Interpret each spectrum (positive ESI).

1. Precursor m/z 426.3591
426.359  999 = precursor
85.027  227
367.285  39 = C22H39O4+
144.101  25
265.254  14
247.244  13
Interpretation: [M+H]+ of CAR 18:1, C25H47NO4; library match, given at the level the spectrum supports. Retention 494 s.

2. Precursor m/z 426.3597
426.360  999 = precursor
85.027  234
367.285  35 = C22H39O4+
144.101  13 = C7H14NO2+
Interpretation: CAR 18:1, C25H47NO4, [M+H]+ (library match). Retention 496 s.

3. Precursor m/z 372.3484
372.348  999 = precursor
328.322  324 = C20H42NO2+
310.313  205
329.329  53
97.100  31
351.168  29
167.119  26
280.297  26
355.280  25
342.198  24
166.163  23
335.666  23
189.128  22
233.138  22
Interpretation: The ion is C22H46NO3+. Estimated probability 0.92. Retention 500 s.

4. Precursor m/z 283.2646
265.252  999 = C18H33O+
247.243  579 = C18H31+
283.263  439 = precursor
83.084  306
97.100  297 = C7H13+
85.100  275
135.117  267 = C10H15+
125.096  206 = C8H13O+
167.143  201 = C11H19O+
149.132  194 = C11H17+
185.154  192 = C11H21O2+
121.100  188 = C9H13+
177.167  185
266.257  185
Interpretation: The ion is C18H35O2+. Estimated probability 1.00. Retention 509 s.

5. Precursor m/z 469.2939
155.011  999 = C3H8O5P+
469.294  643 = precursor
229.047  461 = C6H14O7P+
98.984  290 = H4O4P+
173.021  248 = C3H10O6P+
395.259  235
297.283  107
221.226  59 = C16H29+
230.052  47
428.218  45
145.102  42 = C11H13+
Interpretation: [M+H]+ of LPG O-16:1, C22H45O8P. Estimated probability 0.92. Retention 491 s.

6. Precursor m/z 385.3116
385.312  999 = precursor
215.178  153 = C16H23+
133.102  96 = C10H13+
107.085  90 = C8H11+
97.100  69
321.265  63
135.117  62 = C10H15+
93.070  57 = C7H9+
149.135  57
189.164  56 = C14H21+
303.232  53 = C20H31O2+
161.132  50 = C12H17+
177.128  48
163.149  46 = C12H19+
Interpretation: The ion is C26H41O2+. Estimated probability 0.92. Retention 517 s.

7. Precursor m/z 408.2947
136.042  999 = C4H10NO2S+
81.068  551
408.294  502 = precursor
121.100  255
109.101  250 = C8H13+
135.117  221 = C10H15+
149.134  215
107.084  164
163.149  140 = C12H19+
93.067  129
95.085  125 = C7H11+
273.254  121
123.117  98 = C9H15+
205.193  95
Interpretation: Likely formula C24H41NO2S ([M+H]+, ion C24H42NO2S+). Estimated probability 0.93. Retention 493 s.
Candidates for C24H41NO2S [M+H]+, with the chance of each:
COC(=O)C(N)CSCC=C(C)CCC=C(C)CCC=C(C)CCC=C(C)C (0.37)
COC(=O)C(CS)NCC=C(C)CCC=C(C)CCC=C(C)CCC=C(C)C (0.04)
COC(=O)C(N)CSC(C=C(C)CCC=C(C)C)CC=C(C)CCC=C(C)C (0.03)
not listed (0.56)

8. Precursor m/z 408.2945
136.042  999 = C4H10NO2S+
408.295  510 = precursor
81.068  224
95.085  214 = C7H11+
149.132  213 = C11H17+
121.102  198 = C9H13+
137.133  154 = C10H17+
109.101  154 = C8H13+
135.116  137
107.085  131 = C8H11+
205.197  122
217.199  104 = C13H29S+
203.180  99 = C15H23+
273.257  89 = C20H33+
Interpretation: Likely formula C24H41NO2S ([M+H]+, ion C24H42NO2S+). Estimated probability 0.94. Retention 492 s.
Candidates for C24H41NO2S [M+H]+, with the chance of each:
COC(=O)C(N)CSCC=C(C)CCC=C(C)CCC=C(C)CCC=C(C)C (0.33)
COC(=O)C(CS)NCC=C(C)CCC=C(C)CCC=C(C)CCC=C(C)C (0.05)
COC(=O)C(N)CSC(C=C(C)CCC=C(C)C)CC=C(C)CCC=C(C)C (0.03)
not listed (0.59)

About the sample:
Sample origin: Mus musculus
Mass spectrometer: maXis
Study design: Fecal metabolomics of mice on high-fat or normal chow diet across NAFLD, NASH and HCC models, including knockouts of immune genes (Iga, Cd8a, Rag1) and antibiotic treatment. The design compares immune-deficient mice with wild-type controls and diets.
Genotype: Iga knockout
Method: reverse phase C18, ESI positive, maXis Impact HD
Time: 11 months
Strain: C57Bl/6
Material: feces
Treatment: high-fat diet
Health: obese no IgA
Antibiotics: none
Extract: ethanol-water (9:1)
Data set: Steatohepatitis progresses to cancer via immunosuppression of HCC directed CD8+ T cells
